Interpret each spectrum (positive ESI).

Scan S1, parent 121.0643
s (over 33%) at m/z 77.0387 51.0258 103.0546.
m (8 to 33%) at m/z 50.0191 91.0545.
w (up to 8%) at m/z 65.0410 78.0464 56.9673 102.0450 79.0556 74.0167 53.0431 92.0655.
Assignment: Ion formula C8H9O+; adduct and structure open. (p = 1.00). Observed at 543 s.
Peak formulas, by exact mass: 103.0546 C8H7+ (H2O lost); 91.0545 C7H7+ (CH2O lost); 77.0387 C6H5+ (C2H4O lost)

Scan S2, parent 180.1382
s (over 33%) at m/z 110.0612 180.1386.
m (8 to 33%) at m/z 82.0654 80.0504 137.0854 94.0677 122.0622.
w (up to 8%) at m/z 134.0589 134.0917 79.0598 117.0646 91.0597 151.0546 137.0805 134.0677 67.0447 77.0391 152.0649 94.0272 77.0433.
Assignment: Ion formula C11H18NO+; adduct and structure open. (p = 0.98). Observed at 545 s.
Peak formulas, by exact mass: 180.1386 C11H18NO+ (precursor); 110.0612 C6H8NO+ (C5H10 lost); 82.0654 C5H8N+ (C6H10O lost); 80.0504 C5H6N+ (C6H12O lost); 77.0391 C6H5+ (C5H13NO lost)

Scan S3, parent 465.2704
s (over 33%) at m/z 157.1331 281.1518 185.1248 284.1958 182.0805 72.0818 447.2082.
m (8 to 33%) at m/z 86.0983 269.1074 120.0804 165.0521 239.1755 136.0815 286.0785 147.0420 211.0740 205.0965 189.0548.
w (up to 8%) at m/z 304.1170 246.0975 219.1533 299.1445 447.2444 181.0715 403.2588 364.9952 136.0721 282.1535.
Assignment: Ion C23H37N4O6+, likely [M+H]+ of C23H36N4O6; structure open. Likely class: Polypeptides. (p = 0.96). Observed at 546 s.
Peak formulas, by exact mass: 284.1958 C14H26N3O3+ (C9H11NO3 lost); 281.1518 C14H21N2O4+ (C9H16N2O2 lost); 246.0975 C10H16NO6+; 239.1755 C13H23N2O2+; 205.0965 C11H13N2O2+; 189.0548 C11H9O3+; 165.0521 C4H9N2O5+; 157.1331 C8H17N2O+; 136.0721 C3H10N3O3+; 120.0804 C8H10N+; 72.0818 C4H10N+

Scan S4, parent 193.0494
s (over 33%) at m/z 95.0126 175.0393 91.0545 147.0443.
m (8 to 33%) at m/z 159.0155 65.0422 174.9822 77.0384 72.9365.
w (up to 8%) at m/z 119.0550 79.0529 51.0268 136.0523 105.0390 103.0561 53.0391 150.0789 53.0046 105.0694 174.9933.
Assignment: Ion C10H9O4+, likely [M+H]+ of C10H8O4; structure open. (p = 0.95). Observed at 547 s.
Candidates for C10H8O4 [M+H]+, with the chance of each: Furoin, O=C(c1ccco1)C(O)c1ccco1 (0.08); furan-2-yl-[5-(hydroxymethyl)furan-2-yl]methanone, O=C(c1ccco1)c1ccc(CO)o1 (0.04); none of these (0.88)
Peak formulas, by exact mass: 175.0393 C10H7O3+ (H2O lost); 147.0443 C9H7O2+ (CH2O2 lost); 95.0126 C5H3O2+ (C5H6O2 lost); 91.0545 C7H7+ (C3H2O4 lost); 77.0384 C6H5+ (C4H4O4 lost)

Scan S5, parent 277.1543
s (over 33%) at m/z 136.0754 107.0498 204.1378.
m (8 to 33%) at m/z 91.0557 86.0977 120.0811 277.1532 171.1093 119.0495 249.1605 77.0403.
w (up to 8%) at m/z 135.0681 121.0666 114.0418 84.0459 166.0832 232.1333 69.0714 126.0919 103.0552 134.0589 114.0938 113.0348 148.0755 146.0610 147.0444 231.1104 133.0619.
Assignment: Tentative: Cyclo(Tyr-Leu) (C15H20N2O3, [M+H]+), CC(C)CC1NC(=O)C(Cc2ccc(O)cc2)NC1=O, or a close isomer. Compound class: Carboxylic acids and derivatives. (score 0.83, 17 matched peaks). Observed at 548 s.
Peak formulas, by exact mass: 277.1532 C15H21N2O3+ (precursor); 249.1605 C14H21N2O2+ (CO lost); 232.1333 C14H18NO2+ (CH3NO lost); 204.1378 C13H18NO+ (C2H3NO2 lost); 148.0755 C9H10NO+ (C6H11NO2 lost); 147.0444 C9H7O2+ (C6H14N2O lost); 136.0754 C8H10NO+ (C7H11NO2 lost); 126.0919 C7H12NO+ (C8H9NO2 lost); 119.0495 C8H7O+ (C7H14N2O2 lost); 113.0348 C4H5N2O2+ (C11H16O lost); 107.0498 C7H7O+ (C8H14N2O2 lost); 86.0977 C5H12N+ (C10H9NO3 lost)

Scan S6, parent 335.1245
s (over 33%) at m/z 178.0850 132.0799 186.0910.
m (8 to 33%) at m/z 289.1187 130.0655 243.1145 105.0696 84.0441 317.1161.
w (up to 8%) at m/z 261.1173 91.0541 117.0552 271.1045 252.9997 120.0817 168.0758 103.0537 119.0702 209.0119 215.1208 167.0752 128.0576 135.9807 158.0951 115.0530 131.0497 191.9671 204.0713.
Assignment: Ion C16H19N2O6+, likely [M+H]+ of C16H18N2O6; structure open. (p = 0.97). Observed at 553 s.
Peak formulas, by exact mass: 317.1161 C16H17N2O5+ (H2O lost); 289.1187 C15H17N2O4+ (CH2O2 lost); 243.1145 C14H15N2O2+ (C2H4O4 lost); 186.0910 C12H12NO+ (C4H7NO5 lost); 130.0655 C9H8N+; 120.0817 C8H10N+; 119.0702 C5H11O3+; 117.0552 C5H9O3+; 105.0696 C8H9+; 103.0537 C8H7+; 91.0541 C7H7+; 84.0441 C4H6NO+

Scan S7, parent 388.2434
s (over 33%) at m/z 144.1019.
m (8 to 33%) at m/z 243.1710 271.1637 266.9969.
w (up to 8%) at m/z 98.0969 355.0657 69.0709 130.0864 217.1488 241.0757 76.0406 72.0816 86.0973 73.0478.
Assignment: Ion C18H34N3O6+, likely [M+H]+ of C18H33N3O6; structure open. (p = 0.97). Observed at 554 s.
Peak formulas, by exact mass: 243.1710 C12H23N2O3+ (C6H11NO3 lost); 144.1019 C7H14NO2+; 130.0864 C6H12NO2+; 98.0969 C6H12N+; 69.0709 C5H9+

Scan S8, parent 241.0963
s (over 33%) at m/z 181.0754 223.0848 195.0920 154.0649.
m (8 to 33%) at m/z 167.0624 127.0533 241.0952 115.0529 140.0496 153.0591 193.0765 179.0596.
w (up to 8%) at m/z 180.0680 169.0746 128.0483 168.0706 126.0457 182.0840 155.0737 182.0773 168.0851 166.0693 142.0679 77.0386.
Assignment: [M+H]+, C14H12N2O2, c12[nH]c3ccccc3c1ccnc2CCC(=O)O, 3-(9H-pyrido(3,4-b)indol-1-yl)propanoic acid [level 2]. Belongs to Harmala alkaloids. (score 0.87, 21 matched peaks). Observed at 555 s.
Peak formulas, by exact mass: 241.0952 C14H13N2O2+ (precursor); 195.0920 C13H11N2+ (CH2O2 lost); 193.0765 C13H9N2+ (CH4O2 lost); 181.0754 C12H9N2+ (C2H4O2 lost); 179.0596 C12H7N2+ (C2H6O2 lost); 154.0649 C11H8N+ (C3H5NO2 lost); 140.0496 C10H6N+ (C4H7NO2 lost); 77.0386 C6H5+ phenyl

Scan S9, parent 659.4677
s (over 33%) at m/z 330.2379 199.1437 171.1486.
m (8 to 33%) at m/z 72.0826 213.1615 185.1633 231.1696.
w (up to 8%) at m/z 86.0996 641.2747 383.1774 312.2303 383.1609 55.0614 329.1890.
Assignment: Ion formula C32H63N6O8+; adduct and structure open. (p = 1.00). Observed at 555 s.
Peak formulas, by exact mass: 213.1615 C11H21N2O2+; 199.1437 C10H19N2O2+

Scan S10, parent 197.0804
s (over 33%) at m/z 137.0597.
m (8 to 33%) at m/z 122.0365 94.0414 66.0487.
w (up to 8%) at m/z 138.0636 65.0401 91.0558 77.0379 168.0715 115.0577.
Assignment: Ion C10H13O4+, likely [M+H]+ of C10H12O4; structure open. (p = 0.96). Observed at 557 s.
Candidates for C10H12O4 [M+H]+, with the chance of each: COC(=O)Cc1ccc(O)c(OC)c1 (0.11); 4Hydroxy3MEthoxyPhenylPropionic acid, COc1cc(CCC(=O)O)ccc1O (0.07); none of these (0.82)
Peak formulas, by exact mass: 137.0597 C8H9O2+ (C2H4O2 lost); 122.0365 C7H6O2+•; 94.0414 C6H6O+•

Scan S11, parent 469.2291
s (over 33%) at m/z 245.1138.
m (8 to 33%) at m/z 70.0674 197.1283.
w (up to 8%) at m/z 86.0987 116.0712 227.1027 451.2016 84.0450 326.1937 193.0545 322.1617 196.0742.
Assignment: Ion formula C21H33N4O8+; adduct and structure open. Likely class: Polypeptides. (p = 0.99). Observed at 558 s.
Peak formulas, by exact mass: 245.1138 C10H17N2O5+; 197.1283 C10H17N2O2+

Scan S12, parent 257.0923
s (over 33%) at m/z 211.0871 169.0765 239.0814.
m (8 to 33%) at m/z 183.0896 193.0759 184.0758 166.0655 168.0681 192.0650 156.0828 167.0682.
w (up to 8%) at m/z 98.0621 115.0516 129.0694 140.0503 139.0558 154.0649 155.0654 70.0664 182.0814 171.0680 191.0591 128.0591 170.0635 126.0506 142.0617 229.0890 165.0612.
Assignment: Ion C14H13N2O3+, likely [M+H]+ of C14H12N2O3; structure open. (p = 1.00). Observed at 561 s.
Peak formulas, by exact mass: 239.0814 C14H11N2O2+ (H2O lost); 211.0871 C13H11N2O+ (CH2O2 lost); 193.0759 C13H9N2+ (CH2O2 + H2O lost); 192.0650 C10H10NO3+ (C4H3N lost); 184.0758 C12H10NO+ (C2H3NO2 lost); 169.0765 C11H9N2+ (C3H4O3 lost); 168.0681 C11H8N2+•; 166.0655 C12H8N+ (C2H5NO3 lost); 154.0649 C11H8N+ (C3H5NO3 lost); 140.0503 C10H6N+ (C4H7NO3 lost); 129.0694 C10H9+ (C4H4N2O3 lost); 115.0516 C4H7N2O2+ (C10H6O lost); 70.0664 C4H8N+ (C10H5NO3 lost)

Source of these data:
Source given for the study: vinegar
Mass spectrometer: Agilent 5977B,  TripleTOF5600
Material: commercial vinegar
Dataset: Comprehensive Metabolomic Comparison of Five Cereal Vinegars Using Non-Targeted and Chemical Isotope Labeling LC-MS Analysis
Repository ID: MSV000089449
